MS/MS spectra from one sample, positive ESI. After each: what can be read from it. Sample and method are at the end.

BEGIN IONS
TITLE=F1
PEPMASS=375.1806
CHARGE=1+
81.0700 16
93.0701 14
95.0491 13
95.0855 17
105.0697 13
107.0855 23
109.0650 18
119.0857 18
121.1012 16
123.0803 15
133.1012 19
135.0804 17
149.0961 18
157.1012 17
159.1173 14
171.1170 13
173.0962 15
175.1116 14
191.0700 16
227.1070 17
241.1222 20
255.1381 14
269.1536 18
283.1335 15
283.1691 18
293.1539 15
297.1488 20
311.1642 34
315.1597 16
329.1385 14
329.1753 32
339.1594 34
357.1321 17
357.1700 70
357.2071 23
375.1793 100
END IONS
Ion formula C21H27O6+; adduct and structure open. (p = 1.00). Retention 7.1 min.
Assigned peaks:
81.0700 C6H9+
93.0701 C7H9+
95.0491 C6H7O+
95.0855 C7H11+
105.0697 C8H9+
107.0855 C8H11+
109.0650 C7H9O+
119.0857 C9H11+
149.0961 C10H13O+
157.1012 C12H13+
159.1173 C12H15+
171.1170 C13H15+
173.0962 C12H13O+
175.1116 C12H15O+
191.0700 C11H11O3+
227.1070 C15H15O2+
241.1222 C16H17O2+
255.1381 C17H19O2+
269.1536 C18H21O2+
283.1335 C18H19O3+ (C3H8O3 lost)
283.1691 C19H23O2+ (C2H4O4 lost)
293.1539 C20H21O2+ (CH6O4 lost)
297.1488 C19H21O3+ (C2H6O3 lost)
311.1642 C20H23O3+ (CH2O2 + H2O lost)
315.1597 C19H23O4+ (C2H4O2 lost)
329.1385 C19H21O5+ (C2H6O lost)
329.1753 C20H25O4+ (CH2O2 lost)
339.1594 C21H23O4+ (2 H2O lost)
357.1700 C21H25O5+ (H2O lost)
375.1793 C21H27O6+ (precursor)

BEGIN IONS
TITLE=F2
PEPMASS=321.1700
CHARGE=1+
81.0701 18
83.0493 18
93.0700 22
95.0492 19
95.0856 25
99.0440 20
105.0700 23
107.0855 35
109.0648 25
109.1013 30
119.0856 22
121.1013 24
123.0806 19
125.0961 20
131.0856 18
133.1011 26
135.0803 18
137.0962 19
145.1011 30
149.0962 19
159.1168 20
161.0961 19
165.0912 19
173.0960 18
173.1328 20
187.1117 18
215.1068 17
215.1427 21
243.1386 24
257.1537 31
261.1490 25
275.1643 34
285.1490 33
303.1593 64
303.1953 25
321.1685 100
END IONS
C18H25O5+; most likely C18H24O5 as [M+H]+. No structure assigned. (p = 0.89). Retention 7.2 min.
Assigned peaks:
81.0701 C6H9+
83.0493 C5H7O+
93.0700 C7H9+
95.0492 C6H7O+
95.0856 C7H11+
99.0440 C5H7O2+
105.0700 C8H9+
107.0855 C8H11+
109.0648 C7H9O+
109.1013 C8H13+
119.0856 C9H11+
125.0961 C8H13O+
131.0856 C10H11+
137.0962 C9H13O+
145.1011 C11H13+
149.0962 C10H13O+
159.1168 C12H15+
161.0961 C11H13O+
165.0912 C10H13O2+
173.0960 C12H13O+
173.1328 C13H17+
187.1117 C13H15O+
215.1068 C14H15O2+
215.1427 C15H19O+
243.1386 C16H19O2+ (C2H6O3 lost)
257.1537 C17H21O2+ (CH2O2 + H2O lost)
261.1490 C16H21O3+ (C2H4O2 lost)
275.1643 C17H23O3+ (CH2O2 lost)
285.1490 C18H21O3+ (2 H2O lost)
303.1593 C18H23O4+ (H2O lost)
321.1685 C18H25O5+ (precursor)

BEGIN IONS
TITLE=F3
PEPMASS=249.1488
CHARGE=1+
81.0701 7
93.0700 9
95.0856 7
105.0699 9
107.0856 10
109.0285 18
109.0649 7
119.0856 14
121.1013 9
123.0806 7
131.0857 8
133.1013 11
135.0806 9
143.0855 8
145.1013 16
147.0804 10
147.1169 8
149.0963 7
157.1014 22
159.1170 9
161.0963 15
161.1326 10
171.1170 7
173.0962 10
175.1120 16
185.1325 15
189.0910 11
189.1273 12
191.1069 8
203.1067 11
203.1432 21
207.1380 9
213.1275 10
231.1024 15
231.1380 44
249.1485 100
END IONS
C15H21O3+; most likely C15H20O3 as [M+H]+. No structure assigned. Class: Prenol lipids. (p = 0.82). Retention 7.2 min.
Assigned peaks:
81.0701 C6H9+
93.0700 C7H9+
95.0856 C7H11+
105.0699 C8H9+
107.0856 C8H11+
109.0285 C6H5O2+
109.0649 C7H9O+
119.0856 C9H11+
131.0857 C10H11+
143.0855 C11H11+
145.1013 C11H13+
147.0804 C10H11O+
147.1169 C11H15+
149.0963 C10H13O+
157.1014 C12H13+ (C3H8O3 lost)
159.1170 C12H15+ (C3H6O3 lost)
161.0963 C11H13O+ (C4H8O2 lost)
161.1326 C12H17+ (C3H4O3 lost)
171.1170 C13H15+ (C2H6O3 lost)
173.0962 C12H13O+ (C3H8O2 lost)
175.1120 C12H15O+ (C3H6O2 lost)
185.1325 C14H17+ (CH2O2 + H2O lost)
189.0910 C12H13O2+ (C3H8O lost)
189.1273 C13H17O+ (C2H4O2 lost)
191.1069 C12H15O2+ (C3H6O lost)
203.1067 C13H15O2+ (C2H6O lost)
203.1432 C14H19O+ (CH2O2 lost)
207.1380 C13H19O2+ (C2H2O lost)
213.1275 C15H17O+ (2 H2O lost)
231.1380 C15H19O2+ (H2O lost)
249.1485 C15H21O3+ (precursor)

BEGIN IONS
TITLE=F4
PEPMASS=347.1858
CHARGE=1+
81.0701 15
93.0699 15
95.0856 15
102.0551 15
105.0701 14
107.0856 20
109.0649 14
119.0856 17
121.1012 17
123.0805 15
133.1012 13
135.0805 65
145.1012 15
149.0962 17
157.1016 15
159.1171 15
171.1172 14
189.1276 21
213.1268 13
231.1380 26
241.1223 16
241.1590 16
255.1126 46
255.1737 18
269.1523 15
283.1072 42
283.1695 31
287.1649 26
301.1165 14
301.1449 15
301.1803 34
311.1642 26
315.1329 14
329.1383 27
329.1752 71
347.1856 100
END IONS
Ion formula C20H27O5+; adduct and structure open. (p = 1.00). Retention 7.2 min.
Assigned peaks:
81.0701 C6H9+
93.0699 C7H9+
95.0856 C7H11+
105.0701 C8H9+
107.0856 C8H11+
109.0649 C7H9O+
119.0856 C9H11+
145.1012 C11H13+
149.0962 C10H13O+
157.1016 C12H13+
159.1171 C12H15+
171.1172 C13H15+
189.1276 C13H17O+
213.1268 C15H17O+
231.1380 C15H19O2+
241.1223 C16H17O2+
241.1590 C17H21O+
255.1737 C18H23O+ (C2H4O4 lost)
283.1695 C19H23O2+ (CH2O2 + H2O lost)
287.1649 C18H23O3+ (C2H4O2 lost)
301.1803 C19H25O3+ (CH2O2 lost)
311.1642 C20H23O3+ (2 H2O lost)
329.1752 C20H25O4+ (H2O lost)
347.1856 C20H27O5+ (precursor)

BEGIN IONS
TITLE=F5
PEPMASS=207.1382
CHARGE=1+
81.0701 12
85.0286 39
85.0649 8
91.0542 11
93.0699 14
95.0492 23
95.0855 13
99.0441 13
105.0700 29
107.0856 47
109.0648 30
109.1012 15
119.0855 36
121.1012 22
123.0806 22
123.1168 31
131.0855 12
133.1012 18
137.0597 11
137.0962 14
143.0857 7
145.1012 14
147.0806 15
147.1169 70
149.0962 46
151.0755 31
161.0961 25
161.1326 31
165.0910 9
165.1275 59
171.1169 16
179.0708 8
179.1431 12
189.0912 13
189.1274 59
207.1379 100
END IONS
Ion formula C13H19O2+; adduct and structure open. May be an in-source fragment. (p = 1.00). Retention 7.2 min.
Assigned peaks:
81.0701 C6H9+
85.0286 C4H5O2+
85.0649 C5H9O+
91.0542 C7H7+
93.0699 C7H9+
95.0492 C6H7O+
95.0855 C7H11+
99.0441 C5H7O2+
105.0700 C8H9+
107.0856 C8H11+
109.0648 C7H9O+ (C6H10O lost)
109.1012 C8H13+ (C5H6O2 lost)
119.0855 C9H11+ (C4H8O2 lost)
123.1168 C9H15+ (C4H4O2 lost)
131.0855 C10H11+ (C3H8O2 lost)
137.0597 C8H9O2+ (C5H10 lost)
137.0962 C9H13O+ (C4H6O lost)
143.0857 C11H11+ (C2H8O2 lost)
145.1012 C11H13+ (C2H6O2 lost)
147.0806 C10H11O+ (C3H8O lost)
147.1169 C11H15+ (C2H4O2 lost)
149.0962 C10H13O+ (C3H6O lost)
151.0755 C9H11O2+ (C4H8 lost)
161.0961 C11H13O+ (C2H6O lost)
161.1326 C12H17+ (CH2O2 lost)
165.0910 C10H13O2+ (C3H6 lost)
165.1275 C11H17O+ (C2H2O lost)
171.1169 C13H15+ (2 H2O lost)
179.1431 C12H19O+ (CO lost)
189.1274 C13H17O+ (H2O lost)
207.1379 C13H19O2+ (precursor)

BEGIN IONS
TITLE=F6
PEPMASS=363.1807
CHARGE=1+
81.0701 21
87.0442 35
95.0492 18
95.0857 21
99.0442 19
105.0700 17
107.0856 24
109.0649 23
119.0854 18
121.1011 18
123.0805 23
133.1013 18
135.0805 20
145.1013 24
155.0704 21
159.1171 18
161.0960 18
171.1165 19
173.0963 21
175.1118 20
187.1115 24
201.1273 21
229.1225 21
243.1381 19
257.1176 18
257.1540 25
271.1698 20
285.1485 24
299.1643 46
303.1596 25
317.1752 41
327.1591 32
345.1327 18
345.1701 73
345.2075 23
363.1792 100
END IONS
Ion formula C20H27O6+; adduct and structure open. (p = 1.00). Retention 7.2 min.
Assigned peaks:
81.0701 C6H9+
87.0442 C4H7O2+
95.0492 C6H7O+
95.0857 C7H11+
99.0442 C5H7O2+
105.0700 C8H9+
107.0856 C8H11+
109.0649 C7H9O+
119.0854 C9H11+
145.1013 C11H13+
155.0704 C8H11O3+
159.1171 C12H15+
161.0960 C11H13O+
171.1165 C13H15+
173.0963 C12H13O+
175.1118 C12H15O+
187.1115 C13H15O+
201.1273 C14H17O+
229.1225 C15H17O2+
243.1381 C16H19O2+
257.1176 C16H17O3+
257.1540 C17H21O2+
271.1698 C18H23O2+ (C2H4O4 lost)
285.1485 C18H21O3+ (C2H6O3 lost)
299.1643 C19H23O3+ (CH2O2 + H2O lost)
303.1596 C18H23O4+ (C2H4O2 lost)
317.1752 C19H25O4+ (CH2O2 lost)
327.1591 C20H23O4+ (2 H2O lost)
345.1701 C20H25O5+ (H2O lost)
363.1792 C20H27O6+ (precursor)

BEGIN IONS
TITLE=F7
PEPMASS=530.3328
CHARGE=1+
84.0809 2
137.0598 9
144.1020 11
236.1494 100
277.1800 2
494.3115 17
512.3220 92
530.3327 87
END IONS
Tentative composition C27H48NO9+. (p = 0.69). Retention 7.2 min.
Assigned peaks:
137.0598 C8H9O2+
144.1020 C7H14NO2+
236.1494 C10H22NO5+
494.3115 C27H44NO7+ (2 H2O lost)
512.3220 C27H46NO8+ (H2O lost)
530.3327 C27H48NO9+ (precursor)

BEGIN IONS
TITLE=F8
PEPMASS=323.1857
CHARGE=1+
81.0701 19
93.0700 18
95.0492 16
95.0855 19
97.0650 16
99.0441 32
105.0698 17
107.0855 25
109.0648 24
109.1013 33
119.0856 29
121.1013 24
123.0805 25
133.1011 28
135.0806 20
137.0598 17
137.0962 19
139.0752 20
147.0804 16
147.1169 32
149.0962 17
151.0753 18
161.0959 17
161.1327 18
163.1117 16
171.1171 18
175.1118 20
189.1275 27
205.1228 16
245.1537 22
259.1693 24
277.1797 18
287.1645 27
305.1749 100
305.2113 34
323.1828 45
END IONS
Ion formula C18H27O5+; adduct and structure open. (p = 0.99). Retention 7.3 min.
Assigned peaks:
81.0701 C6H9+
93.0700 C7H9+
95.0492 C6H7O+
95.0855 C7H11+
97.0650 C6H9O+
99.0441 C5H7O2+
105.0698 C8H9+
107.0855 C8H11+
109.0648 C7H9O+
109.1013 C8H13+
119.0856 C9H11+
137.0598 C8H9O2+
137.0962 C9H13O+
139.0752 C8H11O2+
147.0804 C10H11O+
147.1169 C11H15+
149.0962 C10H13O+
151.0753 C9H11O2+
161.0959 C11H13O+
161.1327 C12H17+
163.1117 C11H15O+
171.1171 C13H15+
175.1118 C12H15O+
189.1275 C13H17O+
205.1228 C13H17O2+
245.1537 C16H21O2+ (C2H6O3 lost)
259.1693 C17H23O2+ (CH2O2 + H2O lost)
277.1797 C17H25O3+ (CH2O2 lost)
287.1645 C18H23O3+ (2 H2O lost)
305.1749 C18H25O4+ (H2O lost)
323.1828 C18H27O5+ (precursor)

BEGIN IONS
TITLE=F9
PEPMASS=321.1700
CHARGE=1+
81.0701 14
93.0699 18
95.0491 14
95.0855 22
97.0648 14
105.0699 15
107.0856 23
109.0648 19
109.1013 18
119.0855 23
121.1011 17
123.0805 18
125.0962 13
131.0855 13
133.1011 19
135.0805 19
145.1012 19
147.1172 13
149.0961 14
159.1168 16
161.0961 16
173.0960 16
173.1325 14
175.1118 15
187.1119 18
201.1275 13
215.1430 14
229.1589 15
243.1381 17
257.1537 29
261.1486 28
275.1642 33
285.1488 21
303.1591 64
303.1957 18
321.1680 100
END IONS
C18H25O5+; most likely C18H24O5 as [M+H]+. No structure assigned. (p = 0.89). Retention 7.3 min.
Assigned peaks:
81.0701 C6H9+
93.0699 C7H9+
95.0491 C6H7O+
95.0855 C7H11+
97.0648 C6H9O+
105.0699 C8H9+
107.0856 C8H11+
109.0648 C7H9O+
109.1013 C8H13+
119.0855 C9H11+
125.0962 C8H13O+
131.0855 C10H11+
145.1012 C11H13+
147.1172 C11H15+
149.0961 C10H13O+
159.1168 C12H15+
161.0961 C11H13O+
173.0960 C12H13O+
173.1325 C13H17+
175.1118 C12H15O+
187.1119 C13H15O+
201.1275 C14H17O+
215.1430 C15H19O+
229.1589 C16H21O+ (C2H4O4 lost)
243.1381 C16H19O2+ (C2H6O3 lost)
257.1537 C17H21O2+ (CH2O2 + H2O lost)
261.1486 C16H21O3+ (C2H4O2 lost)
275.1642 C17H23O3+ (CH2O2 lost)
285.1488 C18H21O3+ (2 H2O lost)
303.1591 C18H23O4+ (H2O lost)
321.1680 C18H25O5+ (precursor)

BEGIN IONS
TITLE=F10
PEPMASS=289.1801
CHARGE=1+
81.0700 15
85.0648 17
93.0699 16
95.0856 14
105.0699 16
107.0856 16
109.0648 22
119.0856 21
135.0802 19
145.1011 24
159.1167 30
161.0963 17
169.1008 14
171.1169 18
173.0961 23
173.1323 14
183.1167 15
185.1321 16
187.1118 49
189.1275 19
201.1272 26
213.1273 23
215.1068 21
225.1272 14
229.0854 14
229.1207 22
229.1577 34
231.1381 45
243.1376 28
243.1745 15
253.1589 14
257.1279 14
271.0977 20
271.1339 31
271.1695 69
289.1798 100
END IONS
Ion formula C18H25O3+; adduct and structure open. (p = 1.00). Retention 7.3 min.
Assigned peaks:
81.0700 C6H9+
85.0648 C5H9O+
93.0699 C7H9+
95.0856 C7H11+
105.0699 C8H9+
107.0856 C8H11+
109.0648 C7H9O+
119.0856 C9H11+
145.1011 C11H13+
159.1167 C12H15+
161.0963 C11H13O+
169.1008 C13H13+
171.1169 C13H15+
173.0961 C12H13O+
173.1323 C13H17+
183.1167 C14H15+
185.1321 C14H17+
187.1118 C13H15O+
189.1275 C13H17O+
201.1272 C14H17O+ (C4H8O2 lost)
213.1273 C15H17O+ (C3H8O2 lost)
215.1068 C14H15O2+ (C4H10O lost)
225.1272 C16H17O+ (C2H8O2 lost)
229.1577 C16H21O+ (C2H4O2 lost)
231.1381 C15H19O2+ (C3H6O lost)
243.1376 C16H19O2+ (C2H6O lost)
243.1745 C17H23O+ (CH2O2 lost)
253.1589 C18H21O+ (2 H2O lost)
271.1695 C18H23O2+ (H2O lost)
289.1798 C18H25O3+ (precursor)

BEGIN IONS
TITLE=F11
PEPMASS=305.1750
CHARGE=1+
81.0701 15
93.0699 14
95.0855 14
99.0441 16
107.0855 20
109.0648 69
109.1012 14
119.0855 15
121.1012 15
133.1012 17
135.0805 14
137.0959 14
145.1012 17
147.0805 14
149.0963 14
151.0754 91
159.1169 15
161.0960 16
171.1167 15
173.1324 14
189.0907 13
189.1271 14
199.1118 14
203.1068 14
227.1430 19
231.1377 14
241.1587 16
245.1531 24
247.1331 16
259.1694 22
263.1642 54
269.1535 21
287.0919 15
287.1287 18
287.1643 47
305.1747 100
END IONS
Ion formula C18H25O4+; adduct and structure open. (p = 1.00). Retention 7.3 min.
Assigned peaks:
81.0701 C6H9+
93.0699 C7H9+
95.0855 C7H11+
99.0441 C5H7O2+
107.0855 C8H11+
109.0648 C7H9O+
109.1012 C8H13+
119.0855 C9H11+
137.0959 C9H13O+
145.1012 C11H13+
147.0805 C10H11O+
149.0963 C10H13O+
151.0754 C9H11O2+
159.1169 C12H15+
161.0960 C11H13O+
171.1167 C13H15+
173.1324 C13H17+
189.0907 C12H13O2+
189.1271 C13H17O+
199.1118 C14H15O+
203.1068 C13H15O2+
227.1430 C16H19O+ (C2H6O3 lost)
231.1377 C15H19O2+ (C3H6O2 lost)
241.1587 C17H21O+ (CH2O2 + H2O lost)
245.1531 C16H21O2+ (C2H4O2 lost)
247.1331 C15H19O3+ (C3H6O lost)
259.1694 C17H23O2+ (CH2O2 lost)
263.1642 C16H23O3+ (C2H2O lost)
269.1535 C18H21O2+ (2 H2O lost)
287.1643 C18H23O3+ (H2O lost)
305.1747 C18H25O4+ (precursor)

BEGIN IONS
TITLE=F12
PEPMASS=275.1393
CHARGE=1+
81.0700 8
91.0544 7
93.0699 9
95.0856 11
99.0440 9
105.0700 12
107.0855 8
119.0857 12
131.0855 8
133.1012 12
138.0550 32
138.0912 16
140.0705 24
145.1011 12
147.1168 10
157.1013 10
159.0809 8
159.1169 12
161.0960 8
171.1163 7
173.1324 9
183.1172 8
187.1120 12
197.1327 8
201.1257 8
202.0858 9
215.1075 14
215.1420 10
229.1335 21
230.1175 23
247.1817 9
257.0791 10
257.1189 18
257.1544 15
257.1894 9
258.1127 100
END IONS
Ion formula C15H19N2O3+; adduct and structure open. (p = 0.98). Retention 7.3 min.
Assigned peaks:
81.0700 C6H9+
91.0544 C7H7+
93.0699 C7H9+
95.0856 C7H11+
99.0440 C5H7O2+
105.0700 C8H9+
107.0855 C8H11+
119.0857 C9H11+
131.0855 C10H11+
138.0550 C7H8NO2+
138.0912 C8H12NO+
140.0705 C7H10NO2+
145.1011 C11H13+
147.1168 C11H15+
157.1013 C12H13+
159.0809 C11H11O+
159.1169 C12H15+
161.0960 C11H13O+
171.1163 C13H15+
173.1324 C13H17+
183.1172 C14H15+ (CH4N2O3 lost)
187.1120 C13H15O+ (C2H4N2O2 lost)
202.0858 C12H12NO2+ (C3H7NO lost)
215.1075 C14H15O2+ (CH4N2O lost)
229.1335 C14H17N2O+ (CH2O2 lost)
230.1175 C14H16NO2+ (CH3NO lost)
258.1127 C15H16NO3+ (NH3 lost)

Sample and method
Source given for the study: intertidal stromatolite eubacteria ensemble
Acquired on: Q Exactive
Preparation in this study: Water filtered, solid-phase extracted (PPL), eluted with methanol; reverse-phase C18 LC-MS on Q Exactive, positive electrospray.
Material: pool water (dissolved organic matter)
Setting: stromatolite barrage pool
Method: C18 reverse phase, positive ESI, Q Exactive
Site: S5
Title: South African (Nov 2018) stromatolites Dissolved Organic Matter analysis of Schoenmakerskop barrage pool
